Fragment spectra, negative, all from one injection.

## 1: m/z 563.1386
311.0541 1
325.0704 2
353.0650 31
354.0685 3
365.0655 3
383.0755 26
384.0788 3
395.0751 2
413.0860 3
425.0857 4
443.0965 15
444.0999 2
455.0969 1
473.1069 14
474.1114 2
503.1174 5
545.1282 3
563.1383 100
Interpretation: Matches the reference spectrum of Isoschaftoside. Formula C26H28O14, ion [M-H]-, structure O=c1cc(-c2ccc(O)cc2)oc2c(C3OC(CO)C(O)C(O)C3O)c(O)c(C3OCC(O)C(O)C3O)c(O)c12. Could also be Schaftoside (O=c1cc(-c2ccc(O)cc2)oc2c(C3OCC(O)C(O)C3O)c(O)c(C3OC(CO)C(O)C(O)C3O)c(O)c12). Observed at 2.8 min. Collision energy 30.
Peaks:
- 563.1383 C26H27O14- (precursor)
- 545.1282 C26H25O13- (H2O lost)
- 503.1174 C24H23O12- (C2H4O2 lost)
- 473.1069 C23H21O11- (C3H6O3 lost)
- 455.0969 C23H19O10-
- 443.0965 C22H19O10-
- 425.0857 C22H17O9-
- 413.0860 C21H17O9-
- 395.0751 C21H15O8-
- 383.0755 C20H15O8-
- 365.0655 C20H13O7-
- 353.0650 C19H13O7-
- 325.0704 C18H13O6-
- 311.0541 C17H11O6-

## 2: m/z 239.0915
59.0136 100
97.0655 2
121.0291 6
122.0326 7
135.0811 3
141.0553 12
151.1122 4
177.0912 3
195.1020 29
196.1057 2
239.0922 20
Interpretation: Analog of 12-hydroxyjasmonic acid (O=C(O)CC1CCC(=O)C1CC=CCCO); mass difference +13.9793, +O -H2. 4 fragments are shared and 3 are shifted. That gives C12H16O5 ([M-H]-). The formula is firmer than the structure. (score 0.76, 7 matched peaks). Observed at 2.8 min. Collision energy 30.
Peaks:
- 239.0922 C12H15O5- (precursor)
- 195.1020 C11H15O3- (CO2 lost)
- 177.0912 C11H13O2- (CH2O3 lost)
- 151.1122 C10H15O- (C2O4 lost)
- 135.0811 C9H11O-
- 97.0655 C6H9O-
- 59.0136 C2H3O2-

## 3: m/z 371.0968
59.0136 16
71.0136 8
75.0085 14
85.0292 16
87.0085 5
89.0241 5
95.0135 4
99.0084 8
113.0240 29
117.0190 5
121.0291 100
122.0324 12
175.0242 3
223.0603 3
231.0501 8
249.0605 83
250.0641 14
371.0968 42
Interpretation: C16H20O10, seen as [M-H]-. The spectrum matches 6-(3-benzoyloxy-2-hydroxypropoxy)-3,4,5-trihydroxyoxane-2-carboxylic acid, O=C(OCC(O)COC1OC(C(=O)O)C(O)C(O)C1O)c1ccccc1 (MSI level 2). Stereochemistry is not determined. Observed at 2.8 min. Collision energy 30.
Peaks:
- 371.0968 C16H19O10- (precursor)
- 249.0605 C9H13O8-
- 231.0501 C9H11O7-
- 175.0242 C6H7O6-
- 121.0291 C7H5O2-
- 117.0190 C4H5O4-
- 113.0240 C5H5O3-
- 99.0084 C4H3O3-
- 95.0135 C5H3O2-
- 89.0241 C3H5O3-
- 87.0085 C3H3O3-
- 85.0292 C4H5O2-
- 75.0085 C2H3O3-
- 71.0136 C3H3O2-
- 59.0136 C2H3O2-

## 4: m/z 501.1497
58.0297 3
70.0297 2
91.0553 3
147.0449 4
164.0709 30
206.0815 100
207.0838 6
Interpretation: The ion is C24H25N2O10-. (p = 0.98). Observed at 2.7 min. Collision energy 30.
Candidates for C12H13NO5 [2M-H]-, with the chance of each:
- 30% n-carboxyacetyl-d-phenylalanine, O=C(O)CC(=O)NC(Cc1ccccc1)C(=O)O
- 4% 2-acetamido-2-benzylpropanedioic acid, CC(=O)NC(Cc1ccccc1)(C(=O)O)C(=O)O
- 66% other
Peaks:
- 206.0815 C11H12NO3-
- 164.0709 C9H10NO2-

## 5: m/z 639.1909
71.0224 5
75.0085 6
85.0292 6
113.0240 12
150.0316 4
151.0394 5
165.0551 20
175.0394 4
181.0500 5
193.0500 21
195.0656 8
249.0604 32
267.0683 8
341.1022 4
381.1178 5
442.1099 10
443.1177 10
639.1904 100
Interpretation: C29H35O16-; most likely C29H36O16 as [M-H]-. No structure assigned. Likely class: Lignan glycosides. (p = 0.99). Observed at 2.8 min. Collision energy 30.
Candidates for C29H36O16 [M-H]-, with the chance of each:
- 43% COc1cc(C(O)C(CO)Oc2ccc(C=CC(=O)OCC(O)COC3OC(C(=O)O)C(O)C(O)C3O)cc2OC)ccc1O
- 57% other
Peaks:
- 639.1904 C29H35O16- (precursor)
- 443.1177 C19H23O12-
- 442.1099 C19H22O12-•
- 381.1178 C18H21O9-
- 341.1022 C19H17O6-
- 249.0604 C9H13O8-
- 195.0656 C10H11O4-
- 193.0500 C10H9O4-
- 181.0500 C9H9O4-
- 175.0394 C10H7O3-
- 165.0551 C9H9O3-
- 151.0394 C8H7O3-
- 150.0316 C8H6O3-•
- 113.0240 C5H5O3-
- 85.0292 C4H5O2-
- 75.0085 C2H3O3-

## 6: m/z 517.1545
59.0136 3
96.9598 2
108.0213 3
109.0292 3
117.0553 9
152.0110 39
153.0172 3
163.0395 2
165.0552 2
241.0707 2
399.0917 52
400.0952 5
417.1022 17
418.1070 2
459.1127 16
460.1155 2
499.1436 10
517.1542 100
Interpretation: C22H29O14-; most likely C22H30O14 as [M-H]-. No structure assigned. Likely class: Organooxygen compounds. (p = 0.99). Observed at 2.8 min. Collision energy 30.
Candidates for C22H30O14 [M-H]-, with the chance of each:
- 21% CC(C)(O)CC(=O)OCC1(O)COC(OC2C(Oc3ccc(O)c(C(=O)O)c3)OCC(O)C2O)C1O (in silico)
- 79% other
Peaks:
- 517.1542 C22H29O14- (precursor)
- 499.1436 C22H27O13- (H2O lost)
- 459.1127 C19H23O13- (C3H6O lost)
- 417.1022 C17H21O12-
- 399.0917 C17H19O11-
- 165.0552 C9H9O3-
- 152.0110 C7H4O4-•
- 117.0553 C5H9O3-
- 109.0292 C6H5O2-
- 59.0136 C2H3O2-

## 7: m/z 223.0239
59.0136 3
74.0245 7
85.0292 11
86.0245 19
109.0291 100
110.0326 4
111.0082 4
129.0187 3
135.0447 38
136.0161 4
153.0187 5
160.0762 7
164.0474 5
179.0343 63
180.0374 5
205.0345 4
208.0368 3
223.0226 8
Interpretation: The ion is C10H7O6-. (p = 1.00). Observed at 2.7 min. Collision energy 30.
Peaks:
- 223.0226 C10H7O6- (precursor)
- 179.0343 C9H7O4- (CO2 lost)
- 153.0187 C7H5O4- (C3H2O2 lost)
- 135.0447 C8H7O2- (C2O4 lost)
- 111.0082 C5H3O3-
- 109.0291 C6H5O2-

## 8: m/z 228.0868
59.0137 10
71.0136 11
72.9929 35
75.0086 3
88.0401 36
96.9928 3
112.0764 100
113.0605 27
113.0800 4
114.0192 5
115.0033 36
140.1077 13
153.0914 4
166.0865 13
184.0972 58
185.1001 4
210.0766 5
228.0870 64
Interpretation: The ion is C10H14NO5-. Likely class: Carboxylic acids and derivatives. (p = 1.00). Observed at 2.8 min. Collision energy 30.
Peaks:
- 228.0870 C10H14NO5- (precursor)
- 210.0766 C10H12NO4- (H2O lost)
- 184.0972 C9H14NO3- (CO2 lost)
- 166.0865 C9H12NO2- (CH2O3 lost)
- 153.0914 C9H13O2- (CHNO3 lost)
- 140.1077 C8H14NO- (C2O4 lost)
- 115.0033 C4H3O4-
- 114.0192 C4H4NO3-
- 113.0605 C6H9O2-
- 112.0764 C6H10NO-
- 88.0401 C3H6NO2-
- 72.9929 C2HO3-
- 71.0136 C3H3O2-
- 59.0137 C2H3O2-

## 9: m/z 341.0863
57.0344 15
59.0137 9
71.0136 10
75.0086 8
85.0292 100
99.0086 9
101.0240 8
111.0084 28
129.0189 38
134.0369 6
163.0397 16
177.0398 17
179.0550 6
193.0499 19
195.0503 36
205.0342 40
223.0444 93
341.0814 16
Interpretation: C15H17O9-; most likely C15H18O9 as [M-H]-. No structure assigned. (p = 0.96). Observed at 2.8 min. Collision energy 30.
Peaks:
- 223.0444 C7H11O8-
- 205.0342 C7H9O7-
- 195.0503 C6H11O7-
- 193.0499 C10H9O4-
- 179.0550 C6H11O6-
- 177.0398 C6H9O6-
- 163.0397 C9H7O3-
- 129.0189 C5H5O4-
- 111.0084 C5H3O3-
- 101.0240 C4H5O3-
- 99.0086 C4H3O3-
- 85.0292 C4H5O2-
- 75.0086 C2H3O3-
- 71.0136 C3H3O2-
- 59.0137 C2H3O2-
- 57.0344 C3H5O-

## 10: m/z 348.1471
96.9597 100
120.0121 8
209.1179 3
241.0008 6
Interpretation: C15H26NO6S-; most likely C15H27NO6S as [M-H]-. No structure assigned. Likely class: Carboxylic acids and derivatives. (p = 0.93). Observed at 2.9 min. Collision energy 30.
Peaks:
- 120.0121 C3H6NO2S-
- 96.9597 HO4S-

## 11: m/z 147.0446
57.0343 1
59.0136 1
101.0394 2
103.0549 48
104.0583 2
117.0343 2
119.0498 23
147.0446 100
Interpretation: The ion is C9H7O2-. May be an in-source fragment. (p = 1.00). Observed at 2.8 min. Collision energy 30.
Peaks:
- 147.0446 C9H7O2- (precursor)
- 119.0498 C8H7O- (CO lost)
- 103.0549 C8H7- (CO2 lost)
- 101.0394 C8H5- (CH2O2 lost)

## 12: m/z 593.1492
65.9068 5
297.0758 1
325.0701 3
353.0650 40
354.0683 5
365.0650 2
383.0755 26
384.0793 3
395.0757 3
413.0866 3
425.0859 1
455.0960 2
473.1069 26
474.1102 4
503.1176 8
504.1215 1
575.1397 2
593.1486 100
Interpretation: [M-H]- of Vicenin 2 (C27H30O15); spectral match. O=c1cc(-c2ccc(O)cc2)oc2c(C3OC(CO)C(O)C(O)C3O)c(O)c(C3OC(CO)C(O)C(O)C3O)c(O)c12. Observed at 2.7 min. Collision energy 30.
Peaks:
- 593.1486 C27H29O15- (precursor)
- 575.1397 C27H27O14- (H2O lost)
- 503.1176 C24H23O12- (C3H6O3 lost)
- 473.1069 C23H21O11-
- 455.0960 C23H19O10-
- 425.0859 C22H17O9-
- 413.0866 C21H17O9-
- 395.0757 C21H15O8-
- 383.0755 C20H15O8-
- 365.0650 C20H13O7-
- 353.0650 C19H13O7-
- 325.0701 C18H13O6-
- 297.0758 C17H13O5-

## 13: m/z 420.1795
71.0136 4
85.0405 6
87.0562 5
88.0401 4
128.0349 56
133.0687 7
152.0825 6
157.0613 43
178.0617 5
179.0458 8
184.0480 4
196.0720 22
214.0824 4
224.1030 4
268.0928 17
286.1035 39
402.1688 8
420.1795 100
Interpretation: C17H30N3O7S-; most likely C17H31N3O7S as [M-H]-. No structure assigned. (p = 0.85). Observed at 2.7 min. Collision energy 30.
Peaks:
- 420.1795 C17H30N3O7S- (precursor)
- 402.1688 C17H28N3O6S- (H2O lost)
- 286.1035 C11H16N3O6-
- 268.0928 C11H14N3O5-
- 224.1030 C10H14N3O3-
- 214.0824 C8H12N3O4-
- 196.0720 C8H10N3O3-
- 179.0458 C8H7N2O3-
- 178.0617 C8H8N3O2-
- 157.0613 C6H9N2O3-
- 152.0825 C7H10N3O-
- 133.0687 C6H13OS-
- 128.0349 C5H6NO3-
- 88.0401 C3H6NO2-
- 87.0562 C3H7N2O-
- 85.0405 C3H5N2O-
- 71.0136 C3H3O2-

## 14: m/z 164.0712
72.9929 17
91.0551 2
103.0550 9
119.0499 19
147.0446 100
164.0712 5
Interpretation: The ion is C9H10NO2-. Likely class: Carboxylic acids and derivatives. (p = 1.00). Observed at 2.8 min. Collision energy 30.
Peaks:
- 164.0712 C9H10NO2- (precursor)
- 147.0446 C9H7O2- (NH3 lost)
- 119.0499 C8H7O- (CH3NO lost)
- 103.0550 C8H7- (CH3NO2 lost)

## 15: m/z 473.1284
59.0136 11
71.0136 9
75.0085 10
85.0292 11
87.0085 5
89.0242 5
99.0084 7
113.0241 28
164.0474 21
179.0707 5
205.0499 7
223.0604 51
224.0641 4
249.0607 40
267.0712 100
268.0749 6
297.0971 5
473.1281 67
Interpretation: The ion is C20H25O13-. Likely class: Organooxygen compounds. (p = 1.00). Observed at 2.8 min. Collision energy 30.
Peaks:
- 473.1281 C20H25O13- (precursor)
- 297.0971 C14H17O7-
- 267.0712 C9H15O9-
- 249.0607 C9H13O8-
- 223.0604 C11H11O5-
- 205.0499 C11H9O4-
- 179.0707 C10H11O3-
- 164.0474 C9H8O3-•
- 113.0241 C5H5O3-
- 99.0084 C4H3O3-
- 89.0242 C3H5O3-
- 87.0085 C3H3O3-
- 85.0292 C4H5O2-
- 75.0085 C2H3O3-
- 71.0136 C3H3O2-
- 59.0136 C2H3O2-

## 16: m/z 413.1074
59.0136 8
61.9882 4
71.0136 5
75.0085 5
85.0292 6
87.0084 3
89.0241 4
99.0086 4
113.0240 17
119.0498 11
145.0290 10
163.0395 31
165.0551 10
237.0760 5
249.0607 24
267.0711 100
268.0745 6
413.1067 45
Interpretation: The ion is C18H21O11-. (p = 1.00). Observed at 2.8 min. Collision energy 30.
Peaks:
- 413.1067 C18H21O11- (precursor)
- 267.0711 C9H15O9-
- 249.0607 C9H13O8-
- 237.0760 C12H13O5-
- 165.0551 C9H9O3-
- 163.0395 C9H7O3-
- 145.0290 C9H5O2-
- 119.0498 C8H7O-
- 113.0240 C5H5O3-
- 99.0086 C4H3O3-
- 85.0292 C4H5O2-
- 75.0085 C2H3O3-
- 71.0136 C3H3O2-
- 59.0136 C2H3O2-

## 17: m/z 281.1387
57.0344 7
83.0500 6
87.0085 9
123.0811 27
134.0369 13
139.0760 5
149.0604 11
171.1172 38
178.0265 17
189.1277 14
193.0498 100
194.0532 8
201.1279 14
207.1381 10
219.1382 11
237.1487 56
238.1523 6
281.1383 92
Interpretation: C15H21O5-; most likely C15H22O5 as [M-H]-. No structure assigned. Likely class: Prenol lipids. (p = 0.99). Observed at 2.8 min. Collision energy 30.
Candidates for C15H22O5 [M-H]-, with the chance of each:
- 48% CC(C=CC1(O)C2(C)COC1(C)CC(O)C2)=CC(=O)O
- 52% other
Peaks:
- 281.1383 C15H21O5- (precursor)
- 237.1487 C14H21O3- (CO2 lost)
- 219.1382 C14H19O2- (CH2O3 lost)
- 207.1381 C13H19O2- (C2H2O3 lost)
- 201.1279 C14H17O- (CH4O4 lost)
- 193.0498 C10H9O4- (C5H12O lost)
- 189.1277 C13H17O- (C2H4O4 lost)
- 178.0265 C9H6O4-•
- 171.1172 C13H15-
- 149.0604 C9H9O2-
- 139.0760 C8H11O2-
- 134.0369 C8H6O2-•
- 123.0811 C8H11O-
- 87.0085 C3H3O3-
- 83.0500 C5H7O-
- 57.0344 C3H5O-

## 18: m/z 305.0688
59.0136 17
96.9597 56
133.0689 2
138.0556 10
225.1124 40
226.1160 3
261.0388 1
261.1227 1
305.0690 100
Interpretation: C12H17O7S-; most likely C12H18O7S as [M-H]-. No structure assigned. (p = 0.98). Observed at 2.9 min. Collision energy 30.
Candidates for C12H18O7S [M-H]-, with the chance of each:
- 30% Sulfo jasmonate, O=C(O)CC1CCC(=O)C1CC=CCCOS(=O)(=O)O
- 7% CC(C=CCC1C(=O)CCC1CC(=O)O)OS(=O)(=O)O
- 63% other
Peaks:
- 305.0690 C12H17O7S- (precursor)
- 225.1124 C12H17O4- (SO3 lost)
- 96.9597 HO4S-
- 59.0136 C2H3O2-

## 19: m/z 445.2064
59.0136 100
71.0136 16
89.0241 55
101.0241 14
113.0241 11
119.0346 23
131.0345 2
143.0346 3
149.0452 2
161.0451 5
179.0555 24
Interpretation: C21H33O10-; most likely C21H34O10 as [M-H]-. No structure assigned. (p = 0.73). Observed at 2.7 min. Collision energy 30.
Candidates, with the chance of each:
- 5% CC(C=CC1(O)C(C)(C)CC(OC2OC(CO)C(O)C(O)C2O)CC1(C)O)=CC(=O)O as [M-H]-
- 4% CC(=O)C=CC=C1C(C)(C)CC(OC2OC(CO)C(O)C(O)C2O)CC1(C)O as [M+HCOO]-
- 3% CC(=CCC(COC1OC(CO)C(O)C(O)C1O)C(C)C(=O)O)CC1CC(C)C(=O)O1 as [M-H]-
- 88% other
Peaks:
- 179.0555 C6H11O6-
- 161.0451 C6H9O5-
- 119.0346 C4H7O4-
- 113.0241 C5H5O3-
- 101.0241 C4H5O3-
- 89.0241 C3H5O3-
- 71.0136 C3H3O2-
- 59.0136 C2H3O2-

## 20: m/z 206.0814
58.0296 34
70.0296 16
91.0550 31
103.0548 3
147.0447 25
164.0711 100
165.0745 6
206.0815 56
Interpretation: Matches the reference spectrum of N-acetylphenylalanine. Formula C11H13NO3, ion [M-H]-, structure CC(=O)NC(Cc1ccccc1)C(=O)O. Class: Carboxylic acids and derivatives. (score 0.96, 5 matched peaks). Observed at 2.8 min. Collision energy 30.
Peaks:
- 206.0815 C11H12NO3- (precursor)
- 164.0711 C9H10NO2- (C2H2O lost)
- 147.0447 C9H7O2- from *C(Cc1ccccc1)C(=O)O
- 91.0550 C7H7- from *Cc1ccccc1
- 70.0296 C3H4NO-
- 58.0296 C2H4NO-

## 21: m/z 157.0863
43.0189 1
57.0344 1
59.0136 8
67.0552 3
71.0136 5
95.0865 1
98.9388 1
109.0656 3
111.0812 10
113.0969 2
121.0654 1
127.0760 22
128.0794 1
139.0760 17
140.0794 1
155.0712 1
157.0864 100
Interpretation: The ion is C8H13O3-. (p = 1.00). Observed at 2.9 min. Collision energy 30.
Peaks:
- 157.0864 C8H13O3- (precursor)
- 139.0760 C8H11O2- (H2O lost)
- 127.0760 C7H11O2- (CH2O lost)
- 121.0654 C8H9O- (2 H2O lost)
- 113.0969 C7H13O- (CO2 lost)
- 111.0812 C7H11O- (CH2O2 lost)
- 109.0656 C7H9O- (CH4O2 lost)
- 71.0136 C3H3O2- (C5H10O lost)
- 67.0552 C5H7- (C3H6O3 lost)
- 59.0136 C2H3O2- (C6H10O lost)

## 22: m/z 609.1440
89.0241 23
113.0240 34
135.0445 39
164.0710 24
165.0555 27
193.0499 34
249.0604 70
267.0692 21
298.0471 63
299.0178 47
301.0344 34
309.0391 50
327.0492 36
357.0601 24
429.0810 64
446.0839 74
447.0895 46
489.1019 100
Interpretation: The ion is C27H29O16-. (p = 0.99). Observed at 2.8 min. Collision energy 30.
Peaks:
- 489.1019 C23H21O12-
- 446.0839 C21H18O11-•
- 429.0810 C21H17O10-
- 357.0601 C18H13O8-
- 327.0492 C17H11O7-
- 309.0391 C17H9O6-
- 301.0344 C15H9O7-
- 298.0471 C16H10O6-•
- 249.0604 C9H13O8-
- 193.0499 C10H9O4-
- 165.0555 C9H9O3-
- 135.0445 C8H7O2-
- 113.0240 C5H5O3-
- 89.0241 C3H5O3-

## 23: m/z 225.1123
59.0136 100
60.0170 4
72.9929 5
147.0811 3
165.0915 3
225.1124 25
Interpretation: The ion is C12H17O4-. (p = 1.00). Observed at 2.8 min. Collision energy 30.
Peaks:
- 225.1124 C12H17O4- (precursor)
- 72.9929 C2HO3-
- 59.0136 C2H3O2-

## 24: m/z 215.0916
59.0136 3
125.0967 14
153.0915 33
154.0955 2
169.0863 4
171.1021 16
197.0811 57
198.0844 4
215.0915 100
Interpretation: The ion is C10H15O5-. (p = 1.00). Observed at 2.9 min. Collision energy 30.
Peaks:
- 215.0915 C10H15O5- (precursor)
- 197.0811 C10H13O4- (H2O lost)
- 171.1021 C9H15O3- (CO2 lost)
- 169.0863 C9H13O3- (CH2O2 lost)
- 153.0915 C9H13O2- (CH2O3 lost)
- 125.0967 C8H13O- (C2H2O4 lost)
- 59.0136 C2H3O2-

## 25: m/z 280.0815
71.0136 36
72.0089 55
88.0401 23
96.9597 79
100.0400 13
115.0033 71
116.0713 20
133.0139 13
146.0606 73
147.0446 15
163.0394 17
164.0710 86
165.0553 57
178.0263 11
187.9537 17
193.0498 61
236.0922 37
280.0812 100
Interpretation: C13H14NO6-; most likely C13H15NO6 as [M-H]-. No structure assigned. Likely class: Carboxylic acids and derivatives. (p = 1.00). Observed at 2.8 min. Collision energy 30.
Candidates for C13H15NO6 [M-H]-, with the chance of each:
- 13% O=C(O)CC(NC(=O)C(O)Cc1ccccc1)C(=O)O (in silico)
- 4% 2-[(1-carboxy-2-phenylethyl)amino]butanedioic acid, O=C(O)CC(NC(Cc1ccccc1)C(=O)O)C(=O)O
- 83% other
Peaks:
- 280.0812 C13H14NO6- (precursor)
- 236.0922 C12H14NO4- (CO2 lost)
- 193.0498 C10H9O4- (C3H5NO2 lost)
- 178.0263 C9H6O4-•
- 165.0553 C9H9O3-
- 164.0710 C9H10NO2-
- 163.0394 C9H7O3-
- 147.0446 C9H7O2-
- 146.0606 C9H8NO-
- 133.0139 C4H5O5-
- 116.0713 C5H10NO2-
- 115.0033 C4H3O4-
- 100.0400 C4H6NO2-
- 88.0401 C3H6NO2-
- 72.0089 C2H2NO2-
- 71.0136 C3H3O2-

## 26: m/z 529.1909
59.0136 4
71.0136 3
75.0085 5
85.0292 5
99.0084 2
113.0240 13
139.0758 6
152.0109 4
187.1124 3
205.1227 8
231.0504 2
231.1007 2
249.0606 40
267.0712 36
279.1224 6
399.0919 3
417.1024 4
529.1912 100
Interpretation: The ion is C24H33O13-. (p = 0.99). Observed at 2.7 min. Collision energy 30.
Peaks:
- 529.1912 C24H33O13- (precursor)
- 417.1024 C17H21O12-
- 399.0919 C17H19O11-
- 279.1224 C15H19O5-
- 267.0712 C9H15O9-
- 249.0606 C9H13O8-
- 231.0504 C9H11O7-
- 205.1227 C13H17O2-
- 187.1124 C13H15O-
- 139.0758 C8H11O2-
- 113.0240 C5H5O3-
- 99.0084 C4H3O3-
- 85.0292 C4H5O2-
- 75.0085 C2H3O3-
- 71.0136 C3H3O2-
- 59.0136 C2H3O2-

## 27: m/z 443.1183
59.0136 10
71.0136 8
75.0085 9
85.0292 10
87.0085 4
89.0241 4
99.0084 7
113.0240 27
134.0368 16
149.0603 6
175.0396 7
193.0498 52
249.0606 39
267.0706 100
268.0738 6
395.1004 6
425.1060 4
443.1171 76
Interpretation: The ion is C19H23O12-. Likely class: Organooxygen compounds. (p = 1.00). Observed at 2.8 min. Collision energy 30.
Peaks:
- 443.1171 C19H23O12- (precursor)
- 267.0706 C9H15O9-
- 249.0606 C9H13O8-
- 193.0498 C10H9O4-
- 175.0396 C10H7O3-
- 149.0603 C9H9O2-
- 134.0368 C8H6O2-•
- 113.0240 C5H5O3-
- 99.0084 C4H3O3-
- 89.0241 C3H5O3-
- 87.0085 C3H3O3-
- 85.0292 C4H5O2-
- 75.0085 C2H3O3-
- 71.0136 C3H3O2-
- 59.0136 C2H3O2-

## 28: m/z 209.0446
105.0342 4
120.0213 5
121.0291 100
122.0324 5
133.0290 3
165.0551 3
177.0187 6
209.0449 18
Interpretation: The ion is C10H9O5-. Likely class: Benzene and substituted derivatives. (p = 1.00). Observed at 2.9 min. Collision energy 30.
Peaks:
- 209.0449 C10H9O5- (precursor)
- 177.0187 C9H5O4- (CH4O lost)
- 121.0291 C7H5O2- (C3H4O3 lost)

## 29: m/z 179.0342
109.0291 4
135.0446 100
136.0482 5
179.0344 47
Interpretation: The ion is C9H7O4-. Likely class: Cinnamic acids and derivatives. May be an in-source fragment. (p = 1.00). Observed at 2.7 min. Collision energy 30.
Peaks:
- 179.0344 C9H7O4- (precursor)
- 135.0446 C8H7O2- (CO2 lost)

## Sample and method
Organism: Medicago sativa (alfalfa silage)
MS platform: Thermo Orbitrap Exploris 120
Method: negative mode
Material: alfalfa silage
Treatment: Lactiplantibacillus plantarum BX62 inoculation
This injection: factor: BX62 inoculation; sample source: BX62 Silage; chromatography: Reversed phase; Phenomenex Kinetex HILIC (50 x 2.1 mm, 2.6 μm)
Project: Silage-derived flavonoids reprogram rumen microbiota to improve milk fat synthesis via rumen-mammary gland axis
